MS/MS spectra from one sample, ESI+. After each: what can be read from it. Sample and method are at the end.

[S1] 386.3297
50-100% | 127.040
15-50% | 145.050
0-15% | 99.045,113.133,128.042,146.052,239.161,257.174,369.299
C22H44NO4+; most likely C22H40O4 as [M+NH4]+. No structure assigned. Retention time: 13.4 min.
Peak formulas, by exact mass: 369.299 C22H41O4+ loss of NH3 | 257.174 C14H25O4+ | 145.050 C6H9O4+ | 127.040 C6H7O3+ | 113.133 C8H17+ | 99.045 C5H7O2+

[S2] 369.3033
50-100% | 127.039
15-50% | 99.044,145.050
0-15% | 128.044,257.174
C22H41O4+; most likely C22H40O4 as [M+H]+. No structure assigned. Retention time: 13.5 min.
Peak formulas, by exact mass: 257.174 C14H25O4+ | 145.050 C6H9O4+ | 127.039 C6H7O3+ | 99.044 C5H7O2+

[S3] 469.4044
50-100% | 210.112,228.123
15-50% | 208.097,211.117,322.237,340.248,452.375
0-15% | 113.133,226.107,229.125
C27H53N2O4+; most likely C27H49NO4 as [M+NH4]+. No structure assigned. Retention time: 13.5 min.
Peak formulas, by exact mass: 452.375 C27H50NO4+ loss of NH3 | 340.248 C19H34NO4+ | 228.123 C11H18NO4+ | 226.107 C11H16NO4+ | 210.112 C11H16NO3+ | 208.097 C11H14NO3+ | 113.133 C8H17+

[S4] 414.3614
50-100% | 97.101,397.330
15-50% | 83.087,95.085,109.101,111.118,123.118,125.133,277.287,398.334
C24H48NO4+; most likely C24H44O4 as [M+NH4]+. No structure assigned. Retention time: 13.6 min.
Peak formulas, by exact mass: 397.330 C24H45O4+ loss of NH3 | 125.133 C9H17+ | 111.118 C8H15+ | 109.101 C8H13+ | 97.101 C7H13+ | 95.085 C7H11+

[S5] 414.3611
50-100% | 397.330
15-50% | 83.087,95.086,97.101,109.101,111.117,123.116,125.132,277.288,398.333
C24H48NO4+; most likely C24H44O4 as [M+NH4]+. No structure assigned. Retention time: 13.6 min.
Peak formulas, by exact mass: 397.330 C24H45O4+ loss of NH3 | 277.288 C20H37+ | 125.132 C9H17+ | 111.117 C8H15+ | 109.101 C8H13+ | 97.101 C7H13+ | 95.086 C7H11+

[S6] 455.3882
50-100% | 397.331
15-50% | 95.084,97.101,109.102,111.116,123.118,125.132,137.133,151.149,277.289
Ion formula C26H51N2O4+; adduct and structure open. This ion alone may not settle the call. Retention time: 13.6 min.
Peak formulas, by exact mass: 397.331 C24H45O4+ loss of C2H6N2 | 277.289 C20H37+ | 137.133 C10H17+ | 125.132 C9H17+ | 111.116 C8H15+ | 109.102 C8H13+ | 97.101 C7H13+

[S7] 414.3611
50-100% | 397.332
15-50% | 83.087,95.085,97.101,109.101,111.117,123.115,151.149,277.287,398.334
Ion formula C24H48NO4+; adduct and structure open. Retention time: 13.6 min.
Peak formulas, by exact mass: 397.332 C24H45O4+ loss of NH3 | 111.117 C8H15+ | 109.101 C8H13+ | 97.101 C7H13+ | 95.085 C7H11+

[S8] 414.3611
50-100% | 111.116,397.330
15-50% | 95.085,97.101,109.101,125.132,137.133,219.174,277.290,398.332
C24H48NO4+; most likely C24H44O4 as [M+NH4]+. No structure assigned. Retention time: 13.6 min.
Peak formulas, by exact mass: 397.330 C24H45O4+ loss of NH3 | 277.290 C20H37+ | 219.174 C15H23O+ | 137.133 C10H17+ | 125.132 C9H17+ | 111.116 C8H15+ | 109.101 C8H13+ | 97.101 C7H13+ | 95.085 C7H11+

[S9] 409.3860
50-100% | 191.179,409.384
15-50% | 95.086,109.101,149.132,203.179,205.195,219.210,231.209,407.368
Ion formula C30H49+; adduct and structure open. Retention time: 13.7 min.
Peak formulas, by exact mass: 409.384 C30H49+ precursor | 219.210 C16H27+ | 205.195 C15H25+ | 191.179 C14H23+ | 109.101 C8H13+ | 95.086 C7H11+
Structure candidates, most likely first: beta-amyrin, CC1(C)CCC2(C)CCC3(C)C(=CCC4C5(C)CCC(O)C(C)(C)C5CCC43C)C2C1 as [M+H-H2O]+ 0.07 | Dammarenediol II, CC(C)=CCCC(C)(O)C1CCC2(C)C1CCC1C3(C)CCC(O)C(C)(C)C3CCC12C as [M+H-2H2O]+ 0.06 | other 0.87

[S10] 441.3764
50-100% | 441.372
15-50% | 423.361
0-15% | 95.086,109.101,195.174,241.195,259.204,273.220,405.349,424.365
Ion formula C30H49O2+; adduct and structure open. Retention time: 13.8 min.
Peak formulas, by exact mass: 441.372 C30H49O2+ precursor | 423.361 C30H47O+ loss of H2O | 241.195 C18H25+ | 195.174 C13H23O+ | 109.101 C8H13+ | 95.086 C7H11+
Structure candidates for C30H52O4 [M+H-2H2O]+, most likely first: Protopanaxatriol, CC(C)=CCCC(C)(O)C1CCC2(C)C1C(O)CC1C3(C)CCC(O)C(C)(C)C3C(O)CC12C 0.27 | other 0.73

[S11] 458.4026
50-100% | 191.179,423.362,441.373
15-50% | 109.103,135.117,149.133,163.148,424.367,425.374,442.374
C30H52NO2+; most likely C30H48O2 as [M+NH4]+. No structure assigned. Retention time: 13.8 min.
Peak formulas, by exact mass: 441.373 C30H49O2+ loss of NH3 | 423.362 C30H47O+ loss of H2O + NH3 | 191.179 C14H23+

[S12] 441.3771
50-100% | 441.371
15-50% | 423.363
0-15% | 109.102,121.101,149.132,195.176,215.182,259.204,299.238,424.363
Ion formula C30H49O2+; adduct and structure open. Retention time: 13.8 min.
Peak formulas, by exact mass: 441.371 C30H49O2+ precursor | 423.363 C30H47O+ loss of H2O | 299.238 C21H31O+ | 109.102 C8H13+

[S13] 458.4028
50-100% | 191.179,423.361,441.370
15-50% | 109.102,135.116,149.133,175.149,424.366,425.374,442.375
C30H52NO2+; most likely C30H48O2 as [M+NH4]+. No structure assigned. Retention time: 13.8 min.
Peak formulas, by exact mass: 423.361 C30H47O+ loss of H2O + NH3 | 191.179 C14H23+ | 175.149 C13H19+ | 109.102 C8H13+

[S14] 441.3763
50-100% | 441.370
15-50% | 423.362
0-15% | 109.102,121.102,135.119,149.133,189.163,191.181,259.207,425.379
Ion formula C30H49O2+; adduct and structure open. Retention time: 13.8 min.
Peak formulas, by exact mass: 441.370 C30H49O2+ precursor | 423.362 C30H47O+ loss of H2O | 259.207 C18H27O+ | 189.163 C14H21+ | 109.102 C8H13+

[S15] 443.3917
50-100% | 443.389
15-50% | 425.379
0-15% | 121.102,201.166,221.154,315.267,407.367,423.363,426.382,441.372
Ion formula C30H51O2+; adduct and structure open. Likely class: Prenol lipids. Retention time: 13.9 min.
Peak formulas, by exact mass: 443.389 C30H51O2+ precursor | 425.379 C30H49O+ loss of H2O | 407.367 C30H47+ loss of 2 H2O | 315.267 C22H35O+ | 221.154 C14H21O2+

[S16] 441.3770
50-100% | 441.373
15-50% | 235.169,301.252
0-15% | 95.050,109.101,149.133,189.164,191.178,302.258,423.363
Ion formula C30H49O2+; adduct and structure open. Retention time: 14.2 min.
Peak formulas, by exact mass: 441.373 C30H49O2+ precursor | 423.363 C30H47O+ loss of H2O | 301.252 C21H33O+ | 235.169 C15H23O2+ | 189.164 C14H21+ | 109.101 C8H13+

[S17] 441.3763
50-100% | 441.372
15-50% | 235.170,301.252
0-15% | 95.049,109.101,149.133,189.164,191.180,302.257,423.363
Ion formula C30H49O2+; adduct and structure open. Retention time: 14.2 min.
Peak formulas, by exact mass: 441.372 C30H49O2+ precursor | 423.363 C30H47O+ loss of H2O | 301.252 C21H33O+ | 235.170 C15H23O2+ | 189.164 C14H21+ | 109.101 C8H13+ | 95.049 C6H7O+

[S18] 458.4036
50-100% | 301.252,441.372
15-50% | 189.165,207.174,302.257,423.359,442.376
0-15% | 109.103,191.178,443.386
C30H52NO2+; most likely C30H48O2 as [M+NH4]+. No structure assigned. Retention time: 14.2 min.
Peak formulas, by exact mass: 441.372 C30H49O2+ loss of NH3 | 301.252 C21H33O+ | 207.174 C14H23O+ | 189.165 C14H21+

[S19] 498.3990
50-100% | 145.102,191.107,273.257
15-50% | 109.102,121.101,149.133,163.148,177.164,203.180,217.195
C32H52NO3+; most likely C32H48O3 as [M+NH4]+. No structure assigned. Retention time: 14.2 min.
Peak formulas, by exact mass: 273.257 C20H33+ | 217.195 C16H25+ | 191.107 C12H15O2+ | 177.164 C13H21+ | 145.102 C11H13+ | 109.102 C8H13+

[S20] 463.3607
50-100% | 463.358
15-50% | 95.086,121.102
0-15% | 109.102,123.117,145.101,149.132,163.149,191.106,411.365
Ion formula C32H47O2+; adduct and structure open. Retention time: 14.3 min.
Peak formulas, by exact mass: 463.358 C32H47O2+ precursor | 191.106 C12H15O2+ | 145.101 C11H13+ | 109.102 C8H13+ | 95.086 C7H11+

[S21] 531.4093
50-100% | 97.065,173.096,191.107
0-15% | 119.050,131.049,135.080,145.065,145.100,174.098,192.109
Not annotated. Retention time: 14.3 min.

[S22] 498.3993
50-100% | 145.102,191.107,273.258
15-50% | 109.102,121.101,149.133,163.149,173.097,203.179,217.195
C32H52NO3+; most likely C32H48O3 as [M+NH4]+. No structure assigned. Retention time: 14.3 min.
Peak formulas, by exact mass: 273.258 C20H33+ | 217.195 C16H25+ | 191.107 C12H15O2+ | 173.097 C12H13O+ | 145.102 C11H13+ | 109.102 C8H13+

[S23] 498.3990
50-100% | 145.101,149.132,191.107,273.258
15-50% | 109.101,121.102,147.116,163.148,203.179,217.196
C32H52NO3+; most likely C32H48O3 as [M+NH4]+. No structure assigned. Retention time: 14.3 min.
Peak formulas, by exact mass: 273.258 C20H33+ | 217.196 C16H25+ | 191.107 C12H15O2+ | 145.101 C11H13+ | 109.101 C8H13+

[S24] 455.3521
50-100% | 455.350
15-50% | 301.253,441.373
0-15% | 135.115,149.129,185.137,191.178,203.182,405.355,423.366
Unassigned. Retention time: 14.4 min.

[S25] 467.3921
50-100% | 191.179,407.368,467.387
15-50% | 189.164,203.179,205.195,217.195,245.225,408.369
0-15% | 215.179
Ion formula C32H51O2+; adduct and structure open. Likely class: Prenol lipids. Retention time: 14.4 min.
Peak formulas, by exact mass: 467.387 C32H51O2+ precursor | 407.368 C30H47+ loss of C2H4O2 | 217.195 C16H25+ | 215.179 C16H23+ | 205.195 C15H25+ | 191.179 C14H23+ | 189.164 C14H21+

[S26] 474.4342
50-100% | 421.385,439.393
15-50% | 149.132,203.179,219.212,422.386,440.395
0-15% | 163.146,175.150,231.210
C31H56NO2+; most likely C31H52O2 as [M+NH4]+. No structure assigned. Retention time: 14.5 min.
Peak formulas, by exact mass: 439.393 C31H51O+ loss of H2O + NH3 | 421.385 C31H49+ loss of 2 H2O + NH3 | 231.210 C17H27+

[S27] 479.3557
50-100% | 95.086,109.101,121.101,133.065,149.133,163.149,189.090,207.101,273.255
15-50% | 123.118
C32H47O3+; most likely C32H46O3 as [M+H]+. No structure assigned. Retention time: 14.6 min.
Peak formulas, by exact mass: 207.101 C12H15O3+ | 189.090 C12H13O2+ | 133.065 C9H9O+ | 109.101 C8H13+ | 95.086 C7H11+

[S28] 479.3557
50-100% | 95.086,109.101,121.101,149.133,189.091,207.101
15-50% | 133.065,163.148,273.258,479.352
C32H47O3+; most likely C32H46O3 as [M+H]+. No structure assigned. Retention time: 14.7 min.
Peak formulas, by exact mass: 479.352 C32H47O3+ precursor | 273.258 C20H33+ | 207.101 C12H15O3+ | 189.091 C12H13O2+ | 133.065 C9H9O+ | 109.101 C8H13+ | 95.086 C7H11+

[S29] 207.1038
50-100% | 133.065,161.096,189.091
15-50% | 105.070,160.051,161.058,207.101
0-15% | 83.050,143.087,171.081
C12H15O3+; most likely C12H14O3 as [M+H]+. No structure assigned. Retention time: 14.7 min.
Peak formulas, by exact mass: 207.101 C12H15O3+ precursor | 189.091 C12H13O2+ loss of H2O | 171.081 C12H11O+ loss of 2 H2O | 161.096 C11H13O+ loss of CH2O2 | 133.065 C9H9O+ loss of C3H6O2 | 105.070 C8H9+ | 83.050 C5H7O+

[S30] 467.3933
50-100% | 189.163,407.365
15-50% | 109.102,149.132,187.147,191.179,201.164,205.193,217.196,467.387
Ion formula C32H51O2+; adduct and structure open. Retention time: 14.7 min.
Peak formulas, by exact mass: 467.387 C32H51O2+ precursor | 407.365 C30H47+ loss of C2H4O2 | 217.196 C16H25+ | 201.164 C15H21+ | 191.179 C14H23+ | 189.163 C14H21+ | 187.147 C14H19+

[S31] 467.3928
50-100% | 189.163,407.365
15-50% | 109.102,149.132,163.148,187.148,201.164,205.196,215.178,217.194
Ion formula C32H51O2+; adduct and structure open. Retention time: 14.7 min.
Peak formulas, by exact mass: 215.178 C16H23+ | 205.196 C15H25+ | 201.164 C15H21+ | 189.163 C14H21+ | 187.148 C14H19+ | 109.102 C8H13+

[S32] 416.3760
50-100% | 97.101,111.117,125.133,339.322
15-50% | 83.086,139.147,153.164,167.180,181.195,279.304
C24H50NO4+; most likely C24H46O4 as [M+NH4]+. No structure assigned. Retention time: 14.8 min.
Peak formulas, by exact mass: 279.304 C20H39+ | 181.195 C13H25+ | 167.180 C12H23+ | 153.164 C11H21+ | 125.133 C9H17+ | 111.117 C8H15+ | 97.101 C7H13+ | 83.086 C6H11+

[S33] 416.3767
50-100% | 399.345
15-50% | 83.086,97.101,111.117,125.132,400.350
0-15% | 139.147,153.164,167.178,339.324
C24H50NO4+; most likely C24H46O4 as [M+NH4]+. No structure assigned. Retention time: 14.9 min.
Peak formulas, by exact mass: 399.345 C24H47O4+ loss of NH3 | 339.324 C22H43O2+ loss of C2H7NO2 | 153.164 C11H21+ | 139.147 C10H19+ | 125.132 C9H17+ | 111.117 C8H15+ | 97.101 C7H13+ | 83.086 C6H11+

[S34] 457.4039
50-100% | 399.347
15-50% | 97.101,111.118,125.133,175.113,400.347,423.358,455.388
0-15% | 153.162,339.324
Ion formula C26H53N2O4+; adduct and structure open. This ion alone may not settle the call. Retention time: 14.9 min.
Peak formulas, by exact mass: 423.358 C25H47N2O3+ loss of CH6O | 399.347 C24H47O4+ loss of C2H6N2 | 339.324 C22H43O2+ | 175.113 C12H15O+ | 125.133 C9H17+ | 97.101 C7H13+

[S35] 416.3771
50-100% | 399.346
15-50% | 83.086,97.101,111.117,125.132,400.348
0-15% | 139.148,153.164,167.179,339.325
C24H50NO4+; most likely C24H46O4 as [M+NH4]+. No structure assigned. Retention time: 15.0 min.
Peak formulas, by exact mass: 399.346 C24H47O4+ loss of NH3 | 339.325 C22H43O2+ loss of C2H7NO2 | 167.179 C12H23+ | 153.164 C11H21+ | 139.148 C10H19+ | 125.132 C9H17+ | 111.117 C8H15+ | 97.101 C7H13+ | 83.086 C6H11+

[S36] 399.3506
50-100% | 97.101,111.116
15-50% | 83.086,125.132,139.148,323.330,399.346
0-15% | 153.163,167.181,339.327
C24H47O4+; most likely C24H46O4 as [M+H]+. No structure assigned. Retention time: 15.0 min.
Peak formulas, by exact mass: 399.346 C24H47O4+ precursor | 339.327 C22H43O2+ loss of C2H4O2 | 323.330 C22H43O+ loss of C2H4O3 | 139.148 C10H19+ | 125.132 C9H17+ | 111.116 C8H15+ | 97.101 C7H13+ | 83.086 C6H11+

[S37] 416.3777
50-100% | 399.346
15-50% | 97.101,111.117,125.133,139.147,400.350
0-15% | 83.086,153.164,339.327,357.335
C24H50NO4+; most likely C24H46O4 as [M+NH4]+. No structure assigned. Retention time: 15.0 min.
Peak formulas, by exact mass: 399.346 C24H47O4+ loss of NH3 | 357.335 C22H45O3+ loss of C2H5NO | 339.327 C22H43O2+ loss of C2H7NO2 | 153.164 C11H21+ | 139.147 C10H19+ | 125.133 C9H17+ | 111.117 C8H15+ | 97.101 C7H13+ | 83.086 C6H11+

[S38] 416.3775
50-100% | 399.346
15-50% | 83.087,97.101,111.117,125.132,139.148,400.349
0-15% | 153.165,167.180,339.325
C24H50NO4+; most likely C24H46O4 as [M+NH4]+. No structure assigned. Retention time: 15.0 min.
Peak formulas, by exact mass: 399.346 C24H47O4+ loss of NH3 | 339.325 C22H43O2+ loss of C2H7NO2 | 167.180 C12H23+ | 139.148 C10H19+ | 125.132 C9H17+ | 111.117 C8H15+ | 97.101 C7H13+

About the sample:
Organism or sample type: Euphorbia hyssopifolia
Mass spectrometer: Maxis II q-TOF
Preparation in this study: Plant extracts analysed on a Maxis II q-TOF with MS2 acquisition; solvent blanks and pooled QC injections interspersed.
Material: stem
Dataset: Various plant parts
